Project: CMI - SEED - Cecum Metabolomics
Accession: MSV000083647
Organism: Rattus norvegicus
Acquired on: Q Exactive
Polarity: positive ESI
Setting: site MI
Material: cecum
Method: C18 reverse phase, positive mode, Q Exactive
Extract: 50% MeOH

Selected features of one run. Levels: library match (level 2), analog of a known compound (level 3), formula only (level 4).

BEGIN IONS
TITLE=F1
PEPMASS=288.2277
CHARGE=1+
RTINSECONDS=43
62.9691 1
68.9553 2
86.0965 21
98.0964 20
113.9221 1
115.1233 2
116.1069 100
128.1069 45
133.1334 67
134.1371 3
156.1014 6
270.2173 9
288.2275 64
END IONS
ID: Ion C14H30N3O3+, likely [M+H]+ of C14H29N3O3; structure open. Class: Carboxylic acids and derivatives.
Fragment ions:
86.0965 C5H12N+
98.0964 C6H12N+
116.1069 C6H14NO+
128.1069 C7H14NO+
133.1334 C6H17N2O+
156.1014 C8H14NO2+
270.2173 C14H28N3O2+ (loss of H2O)
288.2275 precursor

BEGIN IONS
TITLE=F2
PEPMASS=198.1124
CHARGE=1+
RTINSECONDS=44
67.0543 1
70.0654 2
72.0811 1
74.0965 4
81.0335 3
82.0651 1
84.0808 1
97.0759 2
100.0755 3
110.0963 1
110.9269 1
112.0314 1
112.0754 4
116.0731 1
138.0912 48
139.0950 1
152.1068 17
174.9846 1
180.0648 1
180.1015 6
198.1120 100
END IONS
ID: Ion formula C10H16NO3+; adduct and structure open.
Fragment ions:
74.0965 C4H12N+
81.0335 C5H5O+
100.0755 C5H10NO+ (loss of C5H6O2)
112.0754 C6H10NO+ (loss of C4H6O2)
138.0912 C8H12NO+ (loss of C2H4O2)
152.1068 C9H14NO+ (loss of CH2O2)
180.1015 C10H14NO2+ (loss of H2O)
198.1120 precursor

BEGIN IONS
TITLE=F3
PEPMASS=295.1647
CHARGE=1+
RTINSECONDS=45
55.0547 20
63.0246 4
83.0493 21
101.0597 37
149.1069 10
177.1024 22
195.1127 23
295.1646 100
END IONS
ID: Ion formula C15H23N2O4+; adduct and structure open.
Fragment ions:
55.0547 C4H7+
83.0493 C5H7O+
101.0597 C5H9O2+
149.1069 C9H13N2+
177.1024 C10H13N2O+
195.1127 C10H15N2O2+
295.1646 precursor

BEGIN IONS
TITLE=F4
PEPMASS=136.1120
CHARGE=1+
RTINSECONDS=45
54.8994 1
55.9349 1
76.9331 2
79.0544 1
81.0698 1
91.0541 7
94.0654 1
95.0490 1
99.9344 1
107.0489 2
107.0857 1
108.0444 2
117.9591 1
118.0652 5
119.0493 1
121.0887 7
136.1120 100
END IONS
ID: Ion formula C9H14N+; adduct and structure open.
Fragment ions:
79.0544 C6H7+ (loss of C3H7N)
81.0698 C6H9+ (loss of C3H5N)
91.0541 C7H7+ (loss of C2H7N)
94.0654 C6H8N+ (loss of C3H6)
107.0857 C8H11+ (loss of CH3N)
121.0887 C8H11N+•
136.1120 precursor

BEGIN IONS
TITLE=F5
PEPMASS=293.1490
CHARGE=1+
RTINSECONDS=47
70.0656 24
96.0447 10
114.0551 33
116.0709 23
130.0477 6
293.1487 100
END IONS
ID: Ion formula C15H21N2O4+; adduct and structure open. Class: Carboxylic acids and derivatives.
Chance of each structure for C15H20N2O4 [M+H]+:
O=C(O)C1CCCN1C(=O)CCCCn1ccccc1=O 30%
none of these 70%
Fragment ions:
70.0656 C4H8N+
96.0447 C5H6NO+
114.0551 C5H8NO2+
116.0709 C5H10NO2+
293.1487 precursor

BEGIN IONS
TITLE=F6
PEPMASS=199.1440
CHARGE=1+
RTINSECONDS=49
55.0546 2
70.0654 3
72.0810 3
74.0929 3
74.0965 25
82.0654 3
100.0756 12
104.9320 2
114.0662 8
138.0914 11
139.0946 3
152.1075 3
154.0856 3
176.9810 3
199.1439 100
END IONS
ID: Ion formula C10H19N2O2+; adduct and structure open.
Chance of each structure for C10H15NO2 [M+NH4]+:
Etilefrine, CCNCC(O)c1cccc(O)c1 26%
none of these 74%
Fragment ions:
55.0546 C4H7+
70.0654 C4H8N+
72.0810 C4H10N+
74.0965 C4H12N+
82.0654 C5H8N+
100.0756 C5H10NO+ (loss of C5H9NO)
138.0914 C8H12NO+ (loss of C2H7NO)
152.1075 C9H14NO+ (loss of CH5NO)
154.0856 C8H12NO2+ (loss of C2H7N)
199.1439 precursor

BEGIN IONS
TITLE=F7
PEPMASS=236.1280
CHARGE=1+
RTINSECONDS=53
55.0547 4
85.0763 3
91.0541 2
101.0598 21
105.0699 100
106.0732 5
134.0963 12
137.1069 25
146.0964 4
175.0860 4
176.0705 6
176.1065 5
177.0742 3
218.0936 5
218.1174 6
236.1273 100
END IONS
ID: Ion C13H18NO3+, likely [M+H]+ of C13H17NO3; structure open.
Fragment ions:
101.0598 C5H9O2+
105.0699 C8H9+
134.0963 C9H12N+
146.0964 C10H12N+ (loss of C3H6O3)
176.0705 C10H10NO2+ (loss of C3H8O)
176.1065 C11H14NO+ (loss of C2H4O2)
218.1174 C13H16NO2+ (loss of H2O)
236.1273 precursor

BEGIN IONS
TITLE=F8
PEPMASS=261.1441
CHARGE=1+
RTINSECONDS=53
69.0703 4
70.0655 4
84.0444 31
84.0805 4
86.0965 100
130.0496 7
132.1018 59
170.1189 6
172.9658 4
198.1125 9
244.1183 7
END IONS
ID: Neutral formula C11H20N2O5 ([M+H]+); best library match gamma-Glutamylleucine, SMILES CC(C)CC(NC(=O)CCC(N)C(=O)O)C(=O)O. Stereochemistry is not determined.
Fragment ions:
84.0444 C4H6NO+
86.0965 C5H12N+
130.0496 C5H8NO3+
132.1018 C6H14NO2+
198.1125 C10H16NO3+ (loss of CH5NO2)
244.1183 C11H18NO5+ (loss of NH3)

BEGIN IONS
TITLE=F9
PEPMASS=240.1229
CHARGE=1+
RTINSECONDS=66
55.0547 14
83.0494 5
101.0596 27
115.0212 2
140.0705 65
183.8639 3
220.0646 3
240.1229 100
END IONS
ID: Ion formula C12H18NO4+; adduct and structure open.
Chance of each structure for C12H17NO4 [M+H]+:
CCc1c(O)c(=O)ccn1CCCCC(=O)O (in silico) 17%
none of these 83%
Fragment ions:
55.0547 C4H7+
83.0494 C5H7O+
101.0596 C5H9O2+
140.0705 C7H10NO2+
240.1229 precursor

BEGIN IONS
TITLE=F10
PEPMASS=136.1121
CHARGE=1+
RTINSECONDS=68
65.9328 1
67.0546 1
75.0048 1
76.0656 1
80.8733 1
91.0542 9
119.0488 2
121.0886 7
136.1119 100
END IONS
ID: Ion formula C9H14N+; adduct and structure open.
Fragment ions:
67.0546 C5H7+ (loss of C4H7N)
91.0542 C7H7+ (loss of C2H7N)
121.0886 C8H11N+•
136.1119 precursor

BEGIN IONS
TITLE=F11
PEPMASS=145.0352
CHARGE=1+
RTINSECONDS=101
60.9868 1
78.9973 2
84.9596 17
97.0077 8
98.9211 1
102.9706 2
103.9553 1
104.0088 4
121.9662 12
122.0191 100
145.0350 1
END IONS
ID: Not annotated.

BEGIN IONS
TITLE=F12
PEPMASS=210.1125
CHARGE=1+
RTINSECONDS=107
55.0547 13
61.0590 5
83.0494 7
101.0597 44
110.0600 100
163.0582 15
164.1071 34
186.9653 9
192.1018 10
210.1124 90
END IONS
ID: Ion C11H16NO3+, likely [M+H]+ of C11H15NO3; structure open.
Fragment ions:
55.0547 C4H7+
83.0494 C5H7O+
101.0597 C5H9O2+
110.0600 C6H8NO+
164.1071 C10H14NO+ (loss of CH2O2)
192.1018 C11H14NO2+ (loss of H2O)
210.1124 precursor

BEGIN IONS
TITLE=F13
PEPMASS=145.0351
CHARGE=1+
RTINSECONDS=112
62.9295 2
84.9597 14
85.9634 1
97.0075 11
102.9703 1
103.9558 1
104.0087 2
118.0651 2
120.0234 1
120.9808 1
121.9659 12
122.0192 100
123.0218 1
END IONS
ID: Unassigned.

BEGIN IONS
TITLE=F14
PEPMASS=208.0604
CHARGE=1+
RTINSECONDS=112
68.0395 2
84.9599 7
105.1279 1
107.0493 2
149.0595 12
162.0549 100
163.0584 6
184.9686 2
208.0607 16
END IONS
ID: Ion C10H10NO4+, likely [M+H]+ of C10H9NO4; structure open.
Fragment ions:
149.0595 C9H9O2+ (loss of CHNO2)
162.0549 C9H8NO2+ (loss of CH2O2)
208.0607 precursor

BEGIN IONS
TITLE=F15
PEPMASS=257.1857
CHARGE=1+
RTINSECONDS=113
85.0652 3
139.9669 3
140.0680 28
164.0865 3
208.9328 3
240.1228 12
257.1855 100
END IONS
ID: Unknown.

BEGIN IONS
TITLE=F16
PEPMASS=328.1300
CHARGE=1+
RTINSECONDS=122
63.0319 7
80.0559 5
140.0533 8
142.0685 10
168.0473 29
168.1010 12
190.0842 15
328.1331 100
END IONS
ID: Not annotated.

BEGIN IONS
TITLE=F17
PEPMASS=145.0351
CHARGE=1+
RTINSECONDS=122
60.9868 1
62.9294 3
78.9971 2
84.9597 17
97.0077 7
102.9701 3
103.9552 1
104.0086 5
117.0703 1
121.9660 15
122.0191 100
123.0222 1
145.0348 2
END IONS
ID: No annotation.

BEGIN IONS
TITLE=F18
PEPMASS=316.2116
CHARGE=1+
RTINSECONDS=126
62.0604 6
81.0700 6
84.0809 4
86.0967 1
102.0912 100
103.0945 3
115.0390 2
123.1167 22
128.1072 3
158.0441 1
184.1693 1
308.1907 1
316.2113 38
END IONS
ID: Ion C16H30NO5+, likely [M+H]+ of C16H29NO5; structure open. Class: Fatty Acyls.
Chance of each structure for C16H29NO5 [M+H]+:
COC(=O)CCC(=O)OCCN1C(C)(C)CC(O)CC1(C)C 11%
CC1(C)CC(OC(=O)CCCC(=O)O)CC(C)(C)N1CCO (in silico) 3%
COC(=O)CCC(=O)OC1CC(C)(C)N(CCO)C(C)(C)C1 (in silico) 3%
none of these 83%
Fragment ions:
62.0604 C2H8NO+
81.0700 C6H9+
84.0809 C5H10N+
102.0912 C5H12NO+
123.1167 C9H15+
316.2113 precursor
